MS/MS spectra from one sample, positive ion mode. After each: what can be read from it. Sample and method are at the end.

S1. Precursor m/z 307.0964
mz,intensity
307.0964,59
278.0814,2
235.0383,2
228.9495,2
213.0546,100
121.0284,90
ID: C19H15O4+; most likely C19H14O4 as [M+H]+. No structure assigned. Estimated probability 0.97. Elutes at 71.3 min.
Assigned peaks: 121.0284: C7H5O2+ | 213.0546: C13H9O3+ (C6H6O lost) | 307.0964: precursor

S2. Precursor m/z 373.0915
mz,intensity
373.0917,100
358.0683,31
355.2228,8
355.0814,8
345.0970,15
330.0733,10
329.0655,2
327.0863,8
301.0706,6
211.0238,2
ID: C19H17O8+; most likely C19H16O8 as [M+H]+. No structure assigned. Estimated probability 0.92. Elutes at 72.3 min.
Assigned peaks: 211.0238: C9H7O6+ | 301.0706: C16H13O6+ (C3H4O2 lost) | 327.0863: C18H15O6+ (CH2O2 lost) | 329.0655: C17H13O7+ (C2H4O lost) | 330.0733: C17H14O7+• | 345.0970: C18H17O7+ (CO lost) | 355.0814: C19H15O7+ (H2O lost) | 358.0683: C18H14O8+• | 373.0917: precursor
Ranked candidates for C19H16O8 [M+H]+: 0.16 COc1c(O)c(C)c(-c2cc3c(C=O)c(C)c(O)c(O)c3o2)c(C=O)c1O | 0.84 not listed

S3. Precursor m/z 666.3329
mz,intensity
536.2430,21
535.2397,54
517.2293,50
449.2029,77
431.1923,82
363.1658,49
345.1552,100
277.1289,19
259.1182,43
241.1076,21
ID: C30H52NO15+; most likely C30H48O15 as [M+NH4]+. No structure assigned. Likely class: Carboxylic acids and derivatives. Estimated probability 0.91. Elutes at 72.7 min.
Assigned peaks: 241.1076: C12H17O5+ | 259.1182: C12H19O6+ | 277.1289: C12H21O7+ | 345.1552: C16H25O8+ | 363.1658: C16H27O9+ | 431.1923: C20H31O10+ | 449.2029: C20H33O11+ | 517.2293: C24H37O12+ | 535.2397: C24H39O13+
Ranked candidates for C30H48O15 [M+NH4]+: 0.17 CCOC(=O)CC(C)OC(=O)CC(C)OC(=O)CC(C)OC(=O)CC(C)OC(=O)CC(C)OC(=O)CC(C)OC(=O)CC(C)O (in silico) | 0.83 not listed

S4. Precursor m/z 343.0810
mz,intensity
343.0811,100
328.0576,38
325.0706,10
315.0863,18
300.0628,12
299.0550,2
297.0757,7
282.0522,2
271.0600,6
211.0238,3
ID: The ion is C18H15O7+. Estimated probability 1.00. Elutes at 74.5 min.
Assigned peaks: 211.0238: C9H7O6+ | 271.0600: C15H11O5+ (C3H4O2 lost) | 297.0757: C17H13O5+ (CH2O2 lost) | 299.0550: C16H11O6+ (C2H4O lost) | 300.0628: C16H12O6+• | 315.0863: C17H15O6+ (CO lost) | 325.0706: C18H13O6+ (H2O lost) | 328.0576: C17H12O7+• | 343.0811: precursor

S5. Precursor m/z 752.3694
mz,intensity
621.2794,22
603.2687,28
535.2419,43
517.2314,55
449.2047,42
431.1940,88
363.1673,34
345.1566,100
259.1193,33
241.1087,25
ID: The ion is C34H58NO17+. Likely class: Carboxylic acids and derivatives. Estimated probability 0.93. Elutes at 74.6 min.
Assigned peaks: 241.1087: C12H17O5+ | 259.1193: C12H19O6+ | 431.1940: C20H31O10+ | 449.2047: C20H33O11+ | 517.2314: C24H37O12+ | 535.2419: C24H39O13+

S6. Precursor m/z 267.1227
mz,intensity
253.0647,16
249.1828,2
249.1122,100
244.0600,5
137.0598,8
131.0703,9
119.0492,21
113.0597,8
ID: The ion is C14H19O5+. Estimated probability 0.98. Elutes at 74.9 min.
Assigned peaks: 113.0597: C6H9O2+ | 119.0492: C8H7O+ | 131.0703: C6H11O3+ | 137.0598: C8H9O2+ | 249.1122: C14H17O4+ (H2O lost)

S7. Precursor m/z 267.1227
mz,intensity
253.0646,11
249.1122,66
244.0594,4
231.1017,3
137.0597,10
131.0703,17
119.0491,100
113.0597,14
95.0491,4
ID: C14H19O5+; most likely C14H18O5 as [M+H]+. No structure assigned. Estimated probability 0.97. Elutes at 76.0 min.
Assigned peaks: 95.0491: C6H7O+ | 113.0597: C6H9O2+ | 119.0491: C8H7O+ | 131.0703: C6H11O3+ | 137.0597: C8H9O2+ | 249.1122: C14H17O4+ (H2O lost)

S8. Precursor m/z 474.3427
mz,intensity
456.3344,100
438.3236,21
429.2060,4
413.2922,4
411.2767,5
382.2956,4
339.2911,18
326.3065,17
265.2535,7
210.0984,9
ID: Best formula C25H47NO7 as [M+H]+; not identified further. Elutes at 79.4 min.
Assigned peaks: 210.0984: C7H16NO6+ | 265.2535: C18H33O+ | 326.3065: C20H40NO2+ | 339.2911: C21H39O3+ | 411.2767: C23H39O6+ (C2H9NO lost) | 413.2922: C23H41O6+ (C2H7NO lost) | 438.3236: C25H44NO5+ (2 H2O lost) | 456.3344: C25H46NO6+ (H2O lost)

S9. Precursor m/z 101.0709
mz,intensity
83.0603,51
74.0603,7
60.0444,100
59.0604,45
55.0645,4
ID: Ion formula probably C4H9N2O+. Estimated probability 0.87. Elutes at 91.0 min.
Assigned peaks: 59.0604: C2H7N2+ (C2H2O lost) | 60.0444: C2H6NO+ (C2H3N lost) | 74.0603: C3H8NO+ (HCN lost) | 83.0603: C4H7N2+ (H2O lost)

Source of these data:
Source given for the study: environmental samples
Mass spectrometer: LTQ Orbitrap Velos Pro
Setting: Alex Branch stream
Treatment: DBNPA biocide
Health: hydraulic fracturing impacted
Material: stream water
Microcosm type: biotic
Time: day 21
Data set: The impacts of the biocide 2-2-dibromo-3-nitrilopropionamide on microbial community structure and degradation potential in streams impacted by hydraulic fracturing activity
